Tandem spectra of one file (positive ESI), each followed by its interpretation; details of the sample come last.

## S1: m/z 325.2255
86.096:100[C5H12N+] 91.054:48[C7H7+ benzyl/tropylium] 233.164:40[C14H21N2O+] 325.227:11[C21H29N2O+ precursor] 84.081:8[C5H10N+]
Result: [M]+, C21H29N2O, c1ccccc1C[N+](CC)(CC)CC(=O)Nc1c(C)cccc1C, Denatonium [level 2]. Belongs to Organic acids and derivatives > Carboxylic acids and derivatives. Retention 269 s.

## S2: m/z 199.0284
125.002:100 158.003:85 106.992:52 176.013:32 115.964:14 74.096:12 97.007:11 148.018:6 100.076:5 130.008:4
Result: Not annotated. Retention 269 s.

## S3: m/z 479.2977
271.205:100[C19H27O+] 301.179:71[C19H25O3+] 285.184:47[C19H25O2+] 253.195:39[C19H25+] 289.216:34[C19H29O2+] 257.190:31[C18H25O+] 109.065:27[C7H9O+] 287.200:26[C19H27O2+] 303.195:21[C19H27O3+] 267.174:21 239.179:16[C18H23+] 283.169:15 269.191:15[C19H25O+] 479.296:14[C27H43O7+ precursor]
Result: The ion is C27H43O7+. Retention 270 s.

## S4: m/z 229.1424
155.107:100[C9H15O2+] 95.085:84[C7H11+] 109.101:45[C8H13+] 137.096:43[C9H13O+] 229.143:36[C12H21O4+ precursor] 119.085:31[C9H11+] 164.984:27 93.070:18[C7H9+] 209.060:17 85.028:16[C4H5O2+] 113.060:12[C6H9O2+] 57.034:11[C3H5O+] 67.054:10[C5H7+] 101.060:8[C5H9O2+]
Result: Likely formula C12H20O4 ([M+H]+, ion C12H21O4+). Retention 270 s.

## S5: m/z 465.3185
271.205:100[C19H27O+] 253.195:49[C19H25+] 287.200:29[C19H27O2+] 109.065:23[C7H9O+] 269.189:19 289.215:17[C19H29O2+] 305.210:12[C19H29O3+] 136.062:9 251.179:8[C19H23+] 447.309:6[C27H43O5+] 177.091:6[C11H13O2+] 159.117:5[C12H15+] 411.289:5[C27H39O3+] 113.060:5[C6H9O2+]
Result: The ion is C27H45O6+. Retention 271 s.

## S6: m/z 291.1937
291.195:100[C18H27O3+ precursor] 273.184:56[C18H25O2+] 177.007:53 106.086:51 149.096:49[C10H13O+] 135.080:48[C9H11O+] 81.070:41[C6H9+] 149.012:37 272.259:36 131.085:33[C10H11+] 119.085:32[C9H11+] 121.065:31[C8H9O+] 107.085:27[C8H11+] 147.080:27[C10H11O+]
Result: The ion is C18H27O3+. Retention 272 s.

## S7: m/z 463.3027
269.190:100[C19H25O+] 287.200:98[C19H27O2+] 251.179:33[C19H23+] 109.065:18[C7H9O+] 302.182:10 145.101:8[C11H13+] 285.184:8[C19H25O2+] 147.117:7[C11H15+] 159.117:7[C12H15+] 303.194:6 121.101:6[C9H13+] 95.086:5[C7H11+] 137.096:5[C9H13O+] 171.117:5[C13H15+]
Result: The ion is C27H43O6+. Retention 272 s.

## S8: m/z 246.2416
246.242:100[C14H32NO2+ precursor] 228.232:94[C14H30NO+] 74.060:27[C3H8NO+] 62.060:24[C2H8NO+] 97.101:16[C7H13+] 69.070:12[C5H9+] 83.085:11[C6H11+] 111.117:8[C8H15+] 55.055:5[C4H7+]
Result: Level 3: related to the [M+H]+ ion of N-(10-hydroxy-10-methylundecyl)acetamide, CC(=O)NCCCCCCCCCC(C)(C)O, with +H2 (+2.0157 Da). Ion C14H32NO2+, neutral C14H31NO2. Likely change: two more hydrogens (a reduced form). The formula is firmer than the structure. Retention 273 s.

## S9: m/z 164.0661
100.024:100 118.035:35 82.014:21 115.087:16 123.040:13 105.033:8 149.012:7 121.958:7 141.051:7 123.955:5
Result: No annotation. Retention 273 s.

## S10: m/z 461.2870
301.179:100[C19H25O3+] 255.174:34[C18H23O+] 237.164:25[C18H21+] 461.293:24[C27H41O6+ precursor] 271.205:23[C19H27O+] 147.117:21[C11H15+] 283.169:19[C19H23O2+] 287.199:18[C19H27O2+] 269.189:16[C19H25O+] 145.101:11[C11H13+] 265.160:11 253.194:11[C19H25+] 259.205:10[C18H27O+] 257.189:10
Result: The ion is C27H41O6+. Likely class: Steroids and steroid derivatives. Retention 274 s.

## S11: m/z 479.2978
271.205:100[C19H27O+] 253.195:36[C19H25+] 289.216:20[C19H29O2+] 287.200:14[C19H27O2+] 285.185:14[C19H25O2+] 109.065:13[C7H9O+] 269.190:11[C19H25O+] 303.195:10[C19H27O3+] 301.179:10[C19H25O3+] 147.117:8[C11H15+] 461.291:6[C27H41O6+] 319.190:5[C19H27O4+] 251.179:5[C19H23+] 145.101:5[C11H13+]
Result: The ion is C27H43O7+. Retention 276 s.

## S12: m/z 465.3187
271.205:100[C19H27O+] 253.195:69[C19H25+] 289.216:44[C19H29O2+] 109.065:33[C7H9O+] 225.163:20[C17H21+] 287.200:19[C19H27O2+] 147.117:16[C11H15+] 241.195:15[C18H25+] 269.190:12 145.101:9[C11H13+] 171.117:9[C13H15+] 305.211:7[C19H29O3+] 121.101:7[C9H13+] 447.307:6
Result: The ion is C27H45O6+. Retention 278 s.

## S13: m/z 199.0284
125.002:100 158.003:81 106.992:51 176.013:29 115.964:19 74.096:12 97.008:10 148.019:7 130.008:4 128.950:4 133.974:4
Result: Not annotated. Retention 279 s.

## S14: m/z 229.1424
155.107:100[C9H15O2+] 95.085:80[C7H11+] 137.096:39[C9H13O+] 109.101:38[C8H13+] 229.143:34[C12H21O4+ precursor] 119.085:31[C9H11+] 164.984:20 115.087:19 85.028:15[C4H5O2+] 93.070:15[C7H9+] 209.060:13 113.059:10[C6H9O2+] 67.054:9[C5H7+] 57.034:9[C3H5O+]
Result: Likely formula C12H20O4 ([M+H]+, ion C12H21O4+). Retention 279 s.

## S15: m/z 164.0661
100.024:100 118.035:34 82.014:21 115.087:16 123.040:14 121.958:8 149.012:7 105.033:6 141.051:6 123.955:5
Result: Unknown. Retention 280 s.

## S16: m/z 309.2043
291.196:100[C18H27O3+] 183.121:80 125.096:64[C8H13O+] 182.117:59 273.184:59[C18H25O2+] 81.070:59[C6H9+] 95.086:55[C7H11+] 109.065:52[C7H9O+] 199.133:51[C11H19O3+] 309.204:48[C18H29O4+ precursor] 107.085:46[C8H11+] 121.101:43[C9H13+] 135.117:37[C10H15+] 123.080:37[C8H11O+]
Result: The ion is C18H29O4+. Retention 281 s.

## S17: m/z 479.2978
191.106:100[C12H15O2+] 301.179:64[C19H25O3+] 271.205:41[C19H27O+] 253.195:15[C19H25+] 287.200:14[C19H27O2+] 283.169:13 319.189:13[C19H27O4+] 237.163:8[C18H21+] 255.174:7[C18H23O+] 289.216:7[C19H29O2+] 269.190:7[C19H25O+] 109.065:6[C7H9O+] 461.290:6[C27H41O6+] 303.194:6[C19H27O3+]
Result: The ion is C27H43O7+. Retention 281 s.

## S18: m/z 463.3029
271.205:100[C19H27O+] 253.195:30[C19H25+] 287.200:26[C19H27O2+] 269.189:24[C19H25O+] 251.179:20[C19H23+] 109.065:9[C7H9O+] 409.275:9 289.216:9[C19H29O2+] 281.228:8 285.185:8[C19H25O2+] 147.117:7[C11H15+] 99.044:7[C5H7O2+] 427.283:6[C27H39O4+] 145.101:5[C11H13+]
Result: The ion is C27H43O6+. Retention 282 s.

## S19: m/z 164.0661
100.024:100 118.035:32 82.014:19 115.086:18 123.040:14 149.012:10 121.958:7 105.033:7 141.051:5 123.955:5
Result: Unknown. Retention 286 s.

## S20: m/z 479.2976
257.189:100[C18H25O+] 239.179:27[C18H23+] 303.195:27[C19H27O3+] 287.200:24[C19H27O2+] 109.065:21[C7H9O+] 285.184:19[C19H25O2+] 271.205:17[C19H27O+] 269.189:11[C19H25O+] 253.194:6[C19H25+] 289.215:5[C19H29O2+]
Result: Likely formula C27H42O7 ([M+H]+, ion C27H43O7+). Retention 287 s.

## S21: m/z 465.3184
271.205:100[C19H27O+] 253.195:32[C19H25+] 109.065:15[C7H9O+] 289.215:7[C19H29O2+]
Result: The ion is C27H45O6+. Retention 287 s.

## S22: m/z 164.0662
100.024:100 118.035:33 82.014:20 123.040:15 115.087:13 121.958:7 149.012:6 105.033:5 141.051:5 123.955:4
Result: Not annotated. Retention 293 s.

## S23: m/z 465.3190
271.205:100[C19H27O+] 253.195:57[C19H25+] 109.065:23[C7H9O+] 289.216:15[C19H29O2+] 287.200:13[C19H27O2+] 269.190:10 447.308:6 147.117:4[C11H15+] 305.210:4[C19H29O3+] 251.179:4[C19H23+]
Result: The ion is C27H45O6+. Retention 293 s.

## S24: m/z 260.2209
88.076:100[C4H10NO+] 260.222:91[C14H30NO3+ precursor] 199.169:50[C12H23O2+] 116.071:46[C5H10NO2+] 106.086:18[C4H12NO2+] 73.028:13[C3H5O2+] 177.007:11 102.055:11[C4H8NO2+] 172.952:10 149.012:10 70.065:8[C4H8N+]
Result: The ion is C14H30NO3+. Retention 294 s.

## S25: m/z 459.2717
251.179:100[C19H23+] 269.190:68[C19H25O+] 287.200:16[C19H27O2+] 109.065:15[C7H9O+] 285.184:10[C19H25O2+] 441.265:8 270.196:8 157.101:6[C12H13+] 121.101:6[C9H13+] 459.268:6[C27H39O6+ precursor] 267.174:6[C19H23O+] 147.117:5[C11H15+] 107.085:5[C8H11+] 99.044:5[C5H7O2+]
Result: The ion is C27H39O6+. Retention 295 s.

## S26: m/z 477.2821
269.190:100[C19H25O+] 287.200:26[C19H27O2+] 251.179:23[C19H23+] 109.065:14[C7H9O+] 285.185:10[C19H25O2+] 477.285:8[C27H41O7+ precursor] 303.196:7[C19H27O3+] 191.107:6[C12H15O2+] 459.274:6[C27H39O6+] 133.101:5[C10H13+] 145.101:5[C11H13+] 267.174:4[C19H23O+] 157.101:4[C12H13+]
Result: Best ion formula, uncertain: C27H41O7+. Retention 296 s.

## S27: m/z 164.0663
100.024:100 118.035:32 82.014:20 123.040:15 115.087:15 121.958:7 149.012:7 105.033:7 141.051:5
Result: No annotation. Retention 299 s.

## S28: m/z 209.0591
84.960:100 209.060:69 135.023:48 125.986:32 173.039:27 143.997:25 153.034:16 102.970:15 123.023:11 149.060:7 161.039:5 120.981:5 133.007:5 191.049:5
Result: Unknown. Retention 301 s.

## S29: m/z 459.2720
285.185:100[C19H25O2+] 269.190:36[C19H25O+] 133.101:31[C10H13+] 251.179:25[C19H23+] 109.065:21[C7H9O+] 267.174:19[C19H23O+] 99.044:12[C5H7O2+] 441.263:10[C27H37O5+] 147.117:8[C11H15+] 249.164:8[C19H21+] 81.070:8[C6H9+] 459.271:8[C27H39O6+ precursor] 157.101:7[C12H13+] 173.096:4[C12H13O+]
Result: The ion is C27H39O6+. Likely class: Steroids and steroid derivatives. Retention 301 s.

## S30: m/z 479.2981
271.205:100[C19H27O+] 253.195:51[C19H25+] 289.216:31[C19H29O2+] 287.200:20[C19H27O2+] 109.065:19[C7H9O+] 269.190:9[C19H25O+] 270.193:8 147.117:6[C11H15+] 251.179:6[C19H23+] 461.289:6[C27H41O6+] 273.184:5[C18H25O2+] 305.210:5[C19H29O3+] 301.179:5[C19H25O3+] 252.182:4
Result: The ion is C27H43O7+. Retention 302 s.

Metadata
Source: Equus quagga boehmi
Instrument: Q Exactive
Run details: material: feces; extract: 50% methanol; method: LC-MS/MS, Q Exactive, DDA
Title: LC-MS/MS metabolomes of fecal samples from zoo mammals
